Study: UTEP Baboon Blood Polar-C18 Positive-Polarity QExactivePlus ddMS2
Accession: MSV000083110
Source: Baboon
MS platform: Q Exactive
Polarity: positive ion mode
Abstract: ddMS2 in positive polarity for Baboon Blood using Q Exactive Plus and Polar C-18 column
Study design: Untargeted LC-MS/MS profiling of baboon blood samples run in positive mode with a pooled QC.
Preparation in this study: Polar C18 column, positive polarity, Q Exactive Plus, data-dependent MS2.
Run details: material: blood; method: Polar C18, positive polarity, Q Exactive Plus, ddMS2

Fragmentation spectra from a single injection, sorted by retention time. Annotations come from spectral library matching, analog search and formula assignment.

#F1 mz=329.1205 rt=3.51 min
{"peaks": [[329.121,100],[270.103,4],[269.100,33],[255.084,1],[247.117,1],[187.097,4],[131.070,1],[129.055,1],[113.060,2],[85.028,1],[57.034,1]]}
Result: C13H22NaO8+; most likely C13H22O8 as [M+Na]+. No structure assigned. (p = 0.99).
Peak assignments: m/z 329.121 C13H22NaO8+ precursor | m/z 269.100 C11H18NaO6+ (loss of C2H4O2) | m/z 187.097 C9H15O4+ | m/z 129.055 C6H9O3+ | m/z 113.060 C6H9O2+

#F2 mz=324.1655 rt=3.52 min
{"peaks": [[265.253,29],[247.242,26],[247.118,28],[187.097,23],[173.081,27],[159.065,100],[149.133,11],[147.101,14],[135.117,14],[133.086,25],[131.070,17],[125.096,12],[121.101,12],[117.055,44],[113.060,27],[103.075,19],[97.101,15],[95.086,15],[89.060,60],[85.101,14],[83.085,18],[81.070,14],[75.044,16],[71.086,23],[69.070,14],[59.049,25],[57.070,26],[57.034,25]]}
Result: C13H26NO8+; most likely C13H22O8 as [M+NH4]+. No structure assigned. (p = 0.97).
Peak assignments: m/z 247.118 C11H19O6+ (loss of C2H7NO2) | m/z 187.097 C9H15O4+ | m/z 173.081 C8H13O4+ | m/z 159.065 C7H11O4+ | m/z 149.133 C11H17+ | m/z 147.101 C7H15O3+ | m/z 135.117 C10H15+ | m/z 133.086 C6H13O3+ | m/z 131.070 C6H11O3+ | m/z 125.096 C8H13O+ | m/z 121.101 C9H13+ | m/z 117.055 C5H9O3+ | m/z 113.060 C6H9O2+ | m/z 103.075 C5H11O2+ | m/z 97.101 C7H13+ | m/z 95.086 C7H11+ | m/z 89.060 C4H9O2+ | m/z 85.101 C6H13+ | m/z 83.085 C6H11+ | m/z 81.070 C6H9+ | m/z 75.044 C3H7O2+ | m/z 71.086 C5H11+ | m/z 69.070 C5H9+ | m/z 59.049 C3H7O+ | m/z 57.070 C4H9+ | m/z 57.034 C3H5O+

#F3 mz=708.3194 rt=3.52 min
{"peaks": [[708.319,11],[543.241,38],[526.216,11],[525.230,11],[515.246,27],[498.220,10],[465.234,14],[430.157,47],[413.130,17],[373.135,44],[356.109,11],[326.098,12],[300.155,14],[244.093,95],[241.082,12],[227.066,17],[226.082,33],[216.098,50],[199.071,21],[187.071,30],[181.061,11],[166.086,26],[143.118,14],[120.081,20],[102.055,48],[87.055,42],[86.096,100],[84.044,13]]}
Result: C31H46N7O12+; most likely C31H45N7O12 as [M+H]+. No structure assigned. (p = 0.98).
Peak assignments: m/z 708.319 C31H46N7O12+ precursor | m/z 543.241 C22H35N6O10+ | m/z 525.230 C22H33N6O9+ | m/z 515.246 C21H35N6O9+ | m/z 498.220 C21H32N5O9+ | m/z 430.157 C16H24N5O9+ | m/z 413.130 C16H21N4O9+ | m/z 356.109 C14H18N3O8+ | m/z 326.098 C13H16N3O7+ | m/z 300.155 C13H22N3O5+ | m/z 244.093 C9H14N3O5+ | m/z 241.082 C10H13N2O5+ | m/z 227.066 C9H11N2O5+ | m/z 226.082 C9H12N3O4+ | m/z 216.098 C8H14N3O4+ | m/z 199.071 C8H11N2O4+ | m/z 187.071 C7H11N2O4+ | m/z 181.061 C8H9N2O3+ | m/z 166.086 C9H12NO2+ | m/z 143.118 C7H15N2O+ | m/z 120.081 C8H10N+ | m/z 102.055 C4H8NO2+ | m/z 87.055 C3H7N2O+ | m/z 86.096 C5H12N+ | m/z 84.044 C4H6NO+

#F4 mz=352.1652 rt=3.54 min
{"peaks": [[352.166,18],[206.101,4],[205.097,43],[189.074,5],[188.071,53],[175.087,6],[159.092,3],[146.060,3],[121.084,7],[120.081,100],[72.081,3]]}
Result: [M+H]+, C20H21N3O3, NC(Cc1ccccc1)C(=O)NC(Cc1c[nH]c2ccccc12)C(=O)O, H-phe-trp-oh [level 2].
Peak assignments: m/z 352.166 C20H22N3O3+ precursor | m/z 205.097 C11H13N2O2+ (piece *NC(Cc1c[nH]c2ccccc12)C(=O)O) | m/z 188.071 C11H10NO2+ (piece *C(Cc1c[nH]c2ccccc12)C(=O)O) | m/z 175.087 C10H11N2O+ | m/z 159.092 C10H11N2+ tryptophan immonium | m/z 146.060 C9H8NO+ | m/z 120.081 C8H10N+ phenylalanine immonium | m/z 72.081 C4H10N+

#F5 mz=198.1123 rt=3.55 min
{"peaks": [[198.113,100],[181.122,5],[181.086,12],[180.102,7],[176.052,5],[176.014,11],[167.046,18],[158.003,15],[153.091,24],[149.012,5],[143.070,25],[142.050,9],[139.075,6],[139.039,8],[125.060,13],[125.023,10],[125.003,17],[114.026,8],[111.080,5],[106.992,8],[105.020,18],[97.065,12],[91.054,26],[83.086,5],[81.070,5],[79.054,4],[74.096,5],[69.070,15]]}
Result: Composition C10H16NO3+; not identified further. (p = 0.96).
Peak assignments: m/z 198.113 C10H16NO3+ precursor | m/z 181.086 C10H13O3+ (loss of NH3) | m/z 180.102 C10H14NO2+ (loss of H2O) | m/z 153.091 C9H13O2+ (loss of CH3NO) | m/z 143.070 C7H11O3+ (loss of C3H5N) | m/z 142.050 C6H8NO3+ (loss of C4H8) | m/z 139.075 C8H11O2+ (loss of C2H5NO) | m/z 139.039 C7H7O3+ (loss of C3H9N) | m/z 125.060 C7H9O2+ (loss of C3H7NO) | m/z 125.023 C6H5O3+ (loss of C4H11N) | m/z 111.080 C7H11O+ (loss of C3H5NO2) | m/z 97.065 C6H9O+ | m/z 91.054 C7H7+ | m/z 83.086 C6H11+ | m/z 81.070 C6H9+ | m/z 79.054 C6H7+ | m/z 74.096 C4H12N+ | m/z 69.070 C5H9+

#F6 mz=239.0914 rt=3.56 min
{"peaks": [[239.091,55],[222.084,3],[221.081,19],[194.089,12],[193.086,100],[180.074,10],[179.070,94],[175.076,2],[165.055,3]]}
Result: C12H15O5+; most likely C12H14O5 as [M+H]+. No structure assigned. (p = 0.98).
Peak assignments: m/z 239.091 C12H15O5+ precursor | m/z 221.081 C12H13O4+ (loss of H2O) | m/z 193.086 C11H13O3+ (loss of CH2O2) | m/z 179.070 C10H11O3+ (loss of C2H4O2)
Possible structures for C12H14O5 [M+H]+ (probability): 3-carboxy-4-methyl-5-propylene-2-furanpropanoic acid, CC=Cc1oc(CCC(=O)O)c(C(=O)O)c1C (35%) | 3,4-dimethyl-5-carboxyethyl-2-furanacrylic acid, Cc1c(C=CC(=O)O)oc(CCC(=O)O)c1C (14%) | CC1=CC(=O)C(CC(=O)O)(CC(=O)O)C(C)=C1 (4%) | CC1=CC=C(C)C(CC(=O)O)(CC(=O)O)C1=O (3%) | not listed (44%)

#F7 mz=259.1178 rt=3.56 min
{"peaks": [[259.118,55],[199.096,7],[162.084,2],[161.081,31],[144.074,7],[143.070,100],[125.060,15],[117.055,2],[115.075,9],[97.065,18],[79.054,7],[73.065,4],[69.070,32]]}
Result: Composition C12H19O6+; not identified further. (p = 0.92).
Peak assignments: m/z 259.118 C12H19O6+ precursor | m/z 199.096 C10H15O4+ (loss of C2H4O2) | m/z 161.081 C7H13O4+ (loss of C5H6O2) | m/z 143.070 C7H11O3+ | m/z 125.060 C7H9O2+ | m/z 115.075 C6H11O2+ | m/z 97.065 C6H9O+ | m/z 79.054 C6H7+ | m/z 73.065 C4H9O+ | m/z 69.070 C5H9+

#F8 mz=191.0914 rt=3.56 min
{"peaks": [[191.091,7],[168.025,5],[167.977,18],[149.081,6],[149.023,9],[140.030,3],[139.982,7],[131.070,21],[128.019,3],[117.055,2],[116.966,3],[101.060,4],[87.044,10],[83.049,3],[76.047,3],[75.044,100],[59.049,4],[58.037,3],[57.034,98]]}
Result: C8H15O5+; most likely C8H14O5 as [M+H]+. No structure assigned. (p = 0.78).
Peak assignments: m/z 191.091 C8H15O5+ precursor | m/z 149.081 C6H13O4+ (loss of C2H2O) | m/z 131.070 C6H11O3+ (loss of C2H4O2) | m/z 87.044 C4H7O2+ | m/z 75.044 C3H7O2+ | m/z 57.034 C3H5O+
